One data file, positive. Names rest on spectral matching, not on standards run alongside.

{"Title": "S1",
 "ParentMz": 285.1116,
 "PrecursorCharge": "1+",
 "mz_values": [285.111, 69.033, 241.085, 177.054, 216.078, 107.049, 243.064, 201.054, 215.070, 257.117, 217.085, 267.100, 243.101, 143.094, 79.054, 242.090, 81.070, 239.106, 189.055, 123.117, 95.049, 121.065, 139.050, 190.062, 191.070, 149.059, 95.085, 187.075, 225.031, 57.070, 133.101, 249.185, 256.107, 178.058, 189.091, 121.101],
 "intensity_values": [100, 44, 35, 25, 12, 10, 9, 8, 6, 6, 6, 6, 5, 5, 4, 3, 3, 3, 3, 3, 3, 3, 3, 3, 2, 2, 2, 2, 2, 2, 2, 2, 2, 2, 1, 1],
 "annotation": ["precursor", "C4H5O+", "C15H13O3+", "C10H9O3+", "C13H12O3+•", "C7H7O+", "C14H11O4+", "C12H9O3+", "C13H11O3+", "C16H17O3+", "C13H13O3+", "C17H15O3+", "C15H15O3+", "", "C6H7+", "", "C6H9+", "C16H15O2+", "C11H9O3+", "", "C6H7O+", "C8H9O+", "", "", "C11H11O3+", "C9H9O2+", "C7H11+", "C12H11O2+", "", "", "", "", "", "", "", ""]}
Annotation: Composition C17H17O4+; not identified further. Confidence 1.00. Eluted at 222 s.

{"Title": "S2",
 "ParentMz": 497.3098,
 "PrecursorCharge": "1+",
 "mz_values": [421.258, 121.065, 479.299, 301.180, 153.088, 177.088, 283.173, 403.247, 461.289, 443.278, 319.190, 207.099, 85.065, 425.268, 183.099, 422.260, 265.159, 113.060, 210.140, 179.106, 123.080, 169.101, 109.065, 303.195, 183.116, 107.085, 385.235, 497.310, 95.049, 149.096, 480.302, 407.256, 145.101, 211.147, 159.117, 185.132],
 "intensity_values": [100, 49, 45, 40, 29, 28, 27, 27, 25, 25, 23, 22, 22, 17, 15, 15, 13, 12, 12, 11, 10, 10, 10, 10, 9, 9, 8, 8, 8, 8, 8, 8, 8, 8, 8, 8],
 "annotation": ["C24H37O6+", "C8H9O+", "C27H43O7+", "", "", "", "", "C24H35O5+", "C27H41O6+", "C27H39O5+", "C19H27O4+", "", "C5H9O+", "C27H37O4+", "", "", "C19H21O+", "C6H9O2+", "C16H18+•", "C11H15O2+", "C8H11O+", "C13H13+", "C7H9O+", "C19H27O3+", "C14H15+", "C8H11+", "C24H33O4+", "precursor", "C6H7O+", "C10H13O+", "", "", "C11H13+", "C16H19+", "C12H15+", "C14H17+"]}
Annotation: Composition C27H45O8+; not identified further. Confidence 0.95. Eluted at 222 s.
Candidates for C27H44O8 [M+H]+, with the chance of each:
  CC(C)(O)C(O)CC(O)C(C)(O)C1CCC2(O)C3=CC(=O)C4CC(O)C(O)CC4(C)C3CCC12C (0.10)
  20,26-dihydroxyecdysone, CC(O)(CO)CCC(O)C(C)(O)C1CCC2(O)C3=CC(=O)C4CC(O)C(O)CC4(C)C3CCC12C (0.08)
  not listed (0.82)

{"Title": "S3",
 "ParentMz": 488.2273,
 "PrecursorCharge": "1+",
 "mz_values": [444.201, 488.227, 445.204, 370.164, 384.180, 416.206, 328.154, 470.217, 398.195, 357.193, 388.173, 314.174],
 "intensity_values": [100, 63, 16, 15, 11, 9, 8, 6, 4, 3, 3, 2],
 "annotation": ["C24H30NO7+", "precursor", "", "C21H24NO5+", "C22H26NO5+", "C23H30NO6+", "C19H22NO4+", "C26H32NO7+", "", "", "", ""]}
Annotation: Tentative composition C26H34NO8+. Confidence 0.81. Eluted at 223 s.

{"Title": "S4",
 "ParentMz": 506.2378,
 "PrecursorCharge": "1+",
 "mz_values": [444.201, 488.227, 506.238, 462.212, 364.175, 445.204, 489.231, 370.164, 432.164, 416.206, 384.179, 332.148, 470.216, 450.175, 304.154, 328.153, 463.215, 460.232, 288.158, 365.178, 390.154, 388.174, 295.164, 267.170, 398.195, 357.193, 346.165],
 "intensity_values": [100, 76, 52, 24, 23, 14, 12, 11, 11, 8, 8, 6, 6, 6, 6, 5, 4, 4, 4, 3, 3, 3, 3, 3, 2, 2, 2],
 "annotation": ["C24H30NO7+", "C26H34NO8+", "precursor", "C24H32NO8+", "C19H26NO6+", "", "", "C21H24NO5+", "C22H26NO8+", "C23H30NO6+", "C22H26NO5+", "C18H22NO5+", "C26H32NO7+", "C22H28NO9+", "C17H22NO4+", "C19H22NO4+", "", "", "", "", "", "", "", "", "", "", ""]}
Annotation: Composition C26H36NO9+; not identified further. Confidence 1.00. Eluted at 223 s.

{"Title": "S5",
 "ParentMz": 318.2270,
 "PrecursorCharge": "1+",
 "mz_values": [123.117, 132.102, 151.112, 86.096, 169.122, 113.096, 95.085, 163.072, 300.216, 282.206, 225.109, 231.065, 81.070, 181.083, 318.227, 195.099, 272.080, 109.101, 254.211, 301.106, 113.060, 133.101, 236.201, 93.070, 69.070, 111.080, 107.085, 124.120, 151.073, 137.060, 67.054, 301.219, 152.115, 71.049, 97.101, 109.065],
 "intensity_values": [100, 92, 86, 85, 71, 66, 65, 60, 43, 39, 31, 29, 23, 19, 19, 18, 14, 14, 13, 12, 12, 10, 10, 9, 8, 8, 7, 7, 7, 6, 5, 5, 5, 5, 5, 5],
 "annotation": ["C9H15+", "C6H14NO2+", "C10H15O+", "C5H12N+", "C10H17O2+", "C7H13O+", "C7H11+", "", "C16H30NO4+", "C16H28NO3+", "", "", "C6H9+", "", "precursor", "", "", "C8H13+", "C15H28NO2+", "", "C6H9O2+", "C10H13+", "C15H26NO+", "C7H9+", "C5H9+", "C7H11O+", "C8H11+", "", "", "C8H9O2+", "C5H7+", "", "", "C4H7O+", "C7H13+", "C7H9O+"]}
Annotation: Ion C16H32NO5+, likely [M+H]+ of C16H31NO5; structure open. Likely class: Carboxylic acids and derivatives. Confidence 0.99. Eluted at 223 s.

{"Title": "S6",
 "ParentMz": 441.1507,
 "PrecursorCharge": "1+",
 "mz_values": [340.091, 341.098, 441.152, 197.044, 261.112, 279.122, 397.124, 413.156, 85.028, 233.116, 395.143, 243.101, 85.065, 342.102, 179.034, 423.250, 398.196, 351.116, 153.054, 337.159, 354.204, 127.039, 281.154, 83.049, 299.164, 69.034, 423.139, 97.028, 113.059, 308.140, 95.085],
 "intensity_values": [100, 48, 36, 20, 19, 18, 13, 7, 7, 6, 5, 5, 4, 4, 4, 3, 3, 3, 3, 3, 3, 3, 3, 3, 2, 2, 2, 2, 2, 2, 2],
 "annotation": ["C17H17NaO6+•", "C17H18NaO6+", "precursor", "C9H9O5+", "C15H17O4+", "C15H19O5+", "C20H22NaO7+", "C21H26NaO7+", "C4H5O2+", "C14H17O3+", "", "C15H15O3+", "C5H9O+", "", "", "", "", "", "", "", "", "", "", "", "", "", "", "", "", "", ""]}
Annotation: Ion C22H26NaO8+, likely [M+Na]+ of C22H26O8; structure open. Confidence 0.90. Eluted at 223 s.

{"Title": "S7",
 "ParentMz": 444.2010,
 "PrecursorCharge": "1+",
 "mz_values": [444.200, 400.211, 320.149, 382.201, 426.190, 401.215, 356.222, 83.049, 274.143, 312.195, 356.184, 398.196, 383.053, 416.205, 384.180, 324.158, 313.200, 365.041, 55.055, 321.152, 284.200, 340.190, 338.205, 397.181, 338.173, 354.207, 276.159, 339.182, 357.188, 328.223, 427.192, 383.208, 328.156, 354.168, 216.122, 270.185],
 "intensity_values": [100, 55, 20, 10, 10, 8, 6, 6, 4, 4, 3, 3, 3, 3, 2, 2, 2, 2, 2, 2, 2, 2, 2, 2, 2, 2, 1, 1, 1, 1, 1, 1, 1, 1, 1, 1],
 "annotation": ["precursor", "C23H30NO5+", "C17H22NO5+", "C23H28NO4+", "C24H28NO6+", "", "C22H30NO3+", "C5H7O+", "C16H20NO3+", "C20H26NO2+", "C21H26NO4+", "C23H28NO5+", "", "C23H30NO6+", "C22H26NO5+", "", "", "", "", "", "", "", "", "", "", "", "", "", "", "", "", "", "", "", "", ""]}
Annotation: Composition C24H30NO7+; not identified further. Confidence 0.97. Eluted at 224 s.

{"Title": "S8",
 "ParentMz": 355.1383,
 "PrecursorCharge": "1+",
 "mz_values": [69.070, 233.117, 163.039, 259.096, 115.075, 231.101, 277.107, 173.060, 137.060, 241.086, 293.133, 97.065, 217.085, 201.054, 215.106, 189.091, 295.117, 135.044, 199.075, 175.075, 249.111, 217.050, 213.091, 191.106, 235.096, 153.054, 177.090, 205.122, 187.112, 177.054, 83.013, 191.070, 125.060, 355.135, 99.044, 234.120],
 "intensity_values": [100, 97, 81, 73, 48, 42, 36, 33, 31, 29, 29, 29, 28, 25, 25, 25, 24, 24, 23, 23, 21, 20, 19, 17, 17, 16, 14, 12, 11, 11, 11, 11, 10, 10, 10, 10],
 "annotation": ["C5H9+", "C14H17O3+", "C9H7O3+", "C15H15O4+", "C6H11O2+", "C14H15O3+", "C15H17O5+", "C11H9O2+", "C8H9O2+", "C15H13O3+", "", "C6H9O+", "C13H13O3+", "", "C14H15O2+", "C12H13O2+", "C15H19O6+", "C8H7O2+", "", "C11H11O2+", "C14H17O4+", "", "C14H13O2+", "C12H15O2+", "C13H15O4+", "C8H9O3+", "C11H13O2+", "C13H17O2+", "C13H15O+", "C10H9O3+", "C4H3O2+", "C11H11O3+", "C7H9O2+", "precursor", "C5H7O2+", ""]}
Annotation: Ion C17H23O8+, likely [M+H]+ of C17H22O8; structure open. Confidence 0.91. Eluted at 227 s.
Candidates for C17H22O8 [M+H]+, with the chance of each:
  CC(=O)OCC1=C2C(=CC3(C)CCC(O)(O3)C(C)(O)CC2O)OC1=O (0.15)
  not listed (0.85)

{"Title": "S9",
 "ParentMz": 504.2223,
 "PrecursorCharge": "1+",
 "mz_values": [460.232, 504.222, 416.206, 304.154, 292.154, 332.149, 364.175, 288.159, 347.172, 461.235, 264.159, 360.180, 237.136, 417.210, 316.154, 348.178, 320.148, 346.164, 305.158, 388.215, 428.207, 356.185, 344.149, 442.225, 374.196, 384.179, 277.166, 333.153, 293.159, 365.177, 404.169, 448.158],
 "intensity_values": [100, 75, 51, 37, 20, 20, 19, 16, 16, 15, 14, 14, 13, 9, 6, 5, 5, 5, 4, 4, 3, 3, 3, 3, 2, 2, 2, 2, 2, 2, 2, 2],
 "annotation": ["C25H34NO7+", "precursor", "C23H30NO6+", "C17H22NO4+", "C16H22NO4+", "C18H22NO5+", "C19H26NO6+", "C17H22NO3+", "C19H25NO5+•", "", "C15H22NO3+", "C20H26NO5+", "C13H19NO3+•", "", "C18H22NO4+", "", "C17H22NO5+", "C19H24NO5+", "", "", "", "", "", "", "", "", "", "", "", "", "", ""]}
Annotation: Tentative composition C26H34NO9+. Confidence 0.65. Eluted at 228 s.

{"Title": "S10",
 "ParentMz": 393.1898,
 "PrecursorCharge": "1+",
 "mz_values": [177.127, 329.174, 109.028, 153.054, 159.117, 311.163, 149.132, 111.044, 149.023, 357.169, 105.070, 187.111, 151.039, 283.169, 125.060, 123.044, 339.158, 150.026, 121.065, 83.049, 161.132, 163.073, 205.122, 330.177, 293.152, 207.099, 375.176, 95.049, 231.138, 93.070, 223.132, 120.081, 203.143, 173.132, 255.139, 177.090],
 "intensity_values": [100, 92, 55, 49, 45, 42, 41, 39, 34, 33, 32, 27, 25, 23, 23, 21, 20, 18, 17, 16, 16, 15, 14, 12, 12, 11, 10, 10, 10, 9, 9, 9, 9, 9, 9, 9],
 "annotation": ["C12H17O+", "C20H25O4+", "C6H5O2+", "C8H9O3+", "C12H15+", "C20H23O3+", "C11H17+", "C6H7O2+", "C8H5O3+", "C21H25O5+", "C8H9+", "C13H15O+", "C8H7O3+", "C19H23O2+", "C7H9O2+", "C7H7O2+", "C21H23O4+", "", "C8H9O+", "C5H7O+", "C12H17+", "", "C13H17O2+", "", "C20H21O2+", "", "", "C6H7O+", "C15H19O2+", "C7H9+", "C13H19O3+", "", "C14H19O+", "C13H17+", "", ""]}
Annotation: Ion C21H29O7+, likely [M+H]+ of C21H28O7; structure open. Confidence 0.83. Eluted at 229 s.

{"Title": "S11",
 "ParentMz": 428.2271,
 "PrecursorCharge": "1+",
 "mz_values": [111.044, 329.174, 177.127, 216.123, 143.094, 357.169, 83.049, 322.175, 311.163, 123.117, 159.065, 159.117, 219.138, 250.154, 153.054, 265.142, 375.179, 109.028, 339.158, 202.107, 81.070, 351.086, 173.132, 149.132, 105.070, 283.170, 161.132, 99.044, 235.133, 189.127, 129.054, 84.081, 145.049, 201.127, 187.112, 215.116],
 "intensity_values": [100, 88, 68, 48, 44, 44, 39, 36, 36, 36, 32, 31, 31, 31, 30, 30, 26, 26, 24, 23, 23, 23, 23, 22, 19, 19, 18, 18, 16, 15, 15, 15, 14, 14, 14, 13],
 "annotation": ["C6H7O2+", "C20H25O4+", "C12H17O+", "C10H18NO4+", "", "C21H25O5+", "C5H7O+", "", "C20H23O3+", "C9H15+", "C7H11O4+", "C12H15+", "C14H19O2+", "", "C8H9O3+", "", "C21H27O6+", "C6H5O2+", "C21H23O4+", "C9H16NO4+", "C6H9+", "", "C13H17+", "C11H17+", "C8H9+", "C19H23O2+", "C12H17+", "C5H7O2+", "C14H19O3+", "C13H17O+", "C6H9O3+", "", "C6H9O4+", "C14H17O+", "C13H15O+", ""]}
Annotation: Composition C21H34NO8+; not identified further. Confidence 0.99. Eluted at 230 s.

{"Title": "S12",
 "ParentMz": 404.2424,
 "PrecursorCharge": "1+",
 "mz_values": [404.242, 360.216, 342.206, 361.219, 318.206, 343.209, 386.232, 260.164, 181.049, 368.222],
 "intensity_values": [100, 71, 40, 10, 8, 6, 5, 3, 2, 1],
 "annotation": ["precursor", "C21H30NO4+", "C21H28NO3+", "", "C19H28NO3+", "", "C23H32NO4+", "", "", ""]}
Annotation: Ion C23H34NO5+, likely [M+H]+ of C23H33NO5; structure open. Confidence 0.86. Eluted at 231 s.

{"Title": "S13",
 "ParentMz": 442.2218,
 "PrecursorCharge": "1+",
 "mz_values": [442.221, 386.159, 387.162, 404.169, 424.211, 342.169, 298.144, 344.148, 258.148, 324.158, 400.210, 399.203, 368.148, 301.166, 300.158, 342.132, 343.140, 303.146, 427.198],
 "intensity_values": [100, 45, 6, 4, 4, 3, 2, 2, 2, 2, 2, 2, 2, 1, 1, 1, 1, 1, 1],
 "annotation": ["precursor", "C21H24NO6+", "", "", "C25H30NO5+", "C20H24NO4+", "C18H20NO3+", "C19H22NO5+", "C16H20NO2+", "C20H22NO3+", "C23H30NO5+", "", "", "", "", "", "", "", ""]}
Annotation: Composition C25H32NO6+; not identified further. Confidence 0.98. Eluted at 235 s.

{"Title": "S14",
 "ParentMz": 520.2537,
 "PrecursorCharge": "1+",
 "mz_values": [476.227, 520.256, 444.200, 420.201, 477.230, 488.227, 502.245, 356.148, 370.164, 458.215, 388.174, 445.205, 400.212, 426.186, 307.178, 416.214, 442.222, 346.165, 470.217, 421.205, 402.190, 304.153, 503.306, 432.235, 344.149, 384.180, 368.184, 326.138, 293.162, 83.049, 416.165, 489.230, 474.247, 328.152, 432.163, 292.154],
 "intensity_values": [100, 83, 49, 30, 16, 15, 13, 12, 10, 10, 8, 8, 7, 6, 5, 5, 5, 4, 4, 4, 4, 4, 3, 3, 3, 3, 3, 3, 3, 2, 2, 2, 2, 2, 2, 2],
 "annotation": ["C25H34NO8+", "precursor", "C24H30NO7+", "C22H30NO7+", "", "C26H34NO8+", "C27H36NO8+", "C20H22NO5+", "C21H24NO5+", "C25H32NO7+", "C21H26NO6+", "", "C23H30NO5+", "", "", "", "C25H32NO6+", "C19H24NO5+", "C26H32NO7+", "", "", "", "", "", "", "", "", "", "", "", "", "", "", "", "", ""]}
Annotation: Formula only (level 4): C27H37NO9, [M+H]+. Eluted at 238 s.

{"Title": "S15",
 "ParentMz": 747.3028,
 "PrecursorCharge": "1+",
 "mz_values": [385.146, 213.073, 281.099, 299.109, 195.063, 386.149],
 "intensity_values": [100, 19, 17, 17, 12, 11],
 "annotation": ["C16H26NaO9+", "C8H14NaO5+", "C12H18NaO6+", "C12H20NaO7+", "C8H12NaO4+", ""]}
Annotation: Composition C32H52NaO18+; not identified further. Likely class: Carboxylic acids and derivatives. Confidence 0.99. Eluted at 239 s.

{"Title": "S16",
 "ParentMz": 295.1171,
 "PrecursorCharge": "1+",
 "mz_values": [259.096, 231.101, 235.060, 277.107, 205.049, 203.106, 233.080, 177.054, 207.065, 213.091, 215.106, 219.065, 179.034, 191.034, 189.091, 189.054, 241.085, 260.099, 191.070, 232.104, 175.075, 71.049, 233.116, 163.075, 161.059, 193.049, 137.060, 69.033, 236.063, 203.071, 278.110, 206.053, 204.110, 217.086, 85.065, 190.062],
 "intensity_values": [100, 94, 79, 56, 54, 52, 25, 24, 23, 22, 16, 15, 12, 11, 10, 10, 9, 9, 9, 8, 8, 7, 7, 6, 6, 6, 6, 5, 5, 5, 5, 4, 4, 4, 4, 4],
 "annotation": ["C15H15O4+", "C14H15O3+", "C12H11O5+ (piece *C(O)Cc1cc2cc(OC)cc(O)c2c(=O)o1)", "C15H17O5+", "C11H9O4+ (piece *Cc1cc2cc(OC)cc(O)c2c(=O)o1)", "C13H15O2+", "C13H13O4+", "C10H9O3+", "C11H11O4+ (piece *Cc1cc2cc(OC)cc(O)c2c(=O)o1)", "C14H13O2+", "C14H15O2+", "C12H11O4+", "C9H7O4+", "C10H7O4+ (piece *c1cc2cc(OC)cc(O)c2c(=O)o1)", "C12H13O2+", "C11H9O3+", "C15H13O3+", "", "C11H11O3+", "", "C11H11O2+", "C4H7O+", "", "", "", "C10H9O4+ (piece *c1cc2cc(OC)cc(O)c2c(=O)o1)", "C8H9O2+", "C4H5O+", "", "C12H11O3+", "", "", "", "C13H13O3+", "", ""]}
Annotation: Neutral formula C15H18O6 ([M+H]+); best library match 3-(2,4-dihydroxypentyl)-8-hydroxy-6-methoxyisochromen-1-one, SMILES COc1cc(O)c2c(=O)oc(CC(O)CC(C)O)cc2c1. Belongs to Isocoumarins and derivatives. Eluted at 241 s.

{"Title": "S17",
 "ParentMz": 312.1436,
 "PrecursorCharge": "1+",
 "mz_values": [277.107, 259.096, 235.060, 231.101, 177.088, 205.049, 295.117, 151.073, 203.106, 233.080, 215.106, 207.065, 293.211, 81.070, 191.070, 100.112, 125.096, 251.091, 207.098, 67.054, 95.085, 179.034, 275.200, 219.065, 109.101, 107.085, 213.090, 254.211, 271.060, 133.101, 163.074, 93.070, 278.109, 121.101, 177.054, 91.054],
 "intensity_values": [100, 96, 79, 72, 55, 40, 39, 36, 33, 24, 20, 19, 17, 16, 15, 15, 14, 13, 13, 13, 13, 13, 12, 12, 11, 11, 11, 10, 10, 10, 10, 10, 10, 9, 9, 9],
 "annotation": ["C15H17O5+", "C15H15O4+", "C12H11O5+", "C14H15O3+", "", "", "C15H19O6+", "", "C13H15O2+", "C13H13O4+", "C14H15O2+", "C11H11O4+", "", "C6H9+", "C11H11O3+", "", "C8H13O+", "C13H15O5+", "", "C5H7+", "C7H11+", "C9H7O4+", "", "C12H11O4+", "C8H13+", "C8H11+", "C14H13O2+", "", "", "C10H13+", "C10H11O2+", "C7H9+", "", "C9H13+", "C10H9O3+", "C7H7+"]}
Annotation: Composition C15H22NO6+; not identified further. Likely class: Isocoumarins and derivatives. Confidence 1.00. Eluted at 242 s.

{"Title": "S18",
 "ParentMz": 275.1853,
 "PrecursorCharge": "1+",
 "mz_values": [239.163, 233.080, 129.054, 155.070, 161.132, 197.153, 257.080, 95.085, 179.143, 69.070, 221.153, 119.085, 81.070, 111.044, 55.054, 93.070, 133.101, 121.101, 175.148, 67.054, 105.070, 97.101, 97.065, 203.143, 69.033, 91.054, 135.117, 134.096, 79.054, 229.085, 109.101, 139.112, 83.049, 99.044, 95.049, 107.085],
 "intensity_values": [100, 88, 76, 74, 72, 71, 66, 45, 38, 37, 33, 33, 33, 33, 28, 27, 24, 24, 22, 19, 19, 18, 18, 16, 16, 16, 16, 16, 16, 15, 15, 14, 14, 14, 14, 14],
 "annotation": ["C14H23O3+", "", "C6H9O3+", "", "C12H17+", "C12H21O2+", "", "C7H11+", "C12H19O+", "C5H9+", "C14H21O2+", "C9H11+", "C6H9+", "C6H7O2+", "C4H7+", "C7H9+", "C10H13+", "C9H13+", "C13H19+", "C5H7+", "C8H9+", "C7H13+", "C6H9O+", "C14H19O+", "C4H5O+", "C7H7+", "C10H15+", "", "C6H7+", "", "C8H13+", "C9H15O+", "C5H7O+", "C5H7O2+", "C6H7O+", "C8H11+"]}
Annotation: Ion C14H27O5+, likely [M+H]+ of C14H26O5; structure open. Confidence 0.93. Eluted at 246 s.

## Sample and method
Species: Alternaria
Instrument: Q Exactive
Extract: ethyl acetate
Material: fungal culture extract
Time: 3 weeks
Method: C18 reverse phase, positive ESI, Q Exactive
Data set: Chemical and Genetic Fungal Diversity
Tags: LCMS, ALTERNARIA
MassIVE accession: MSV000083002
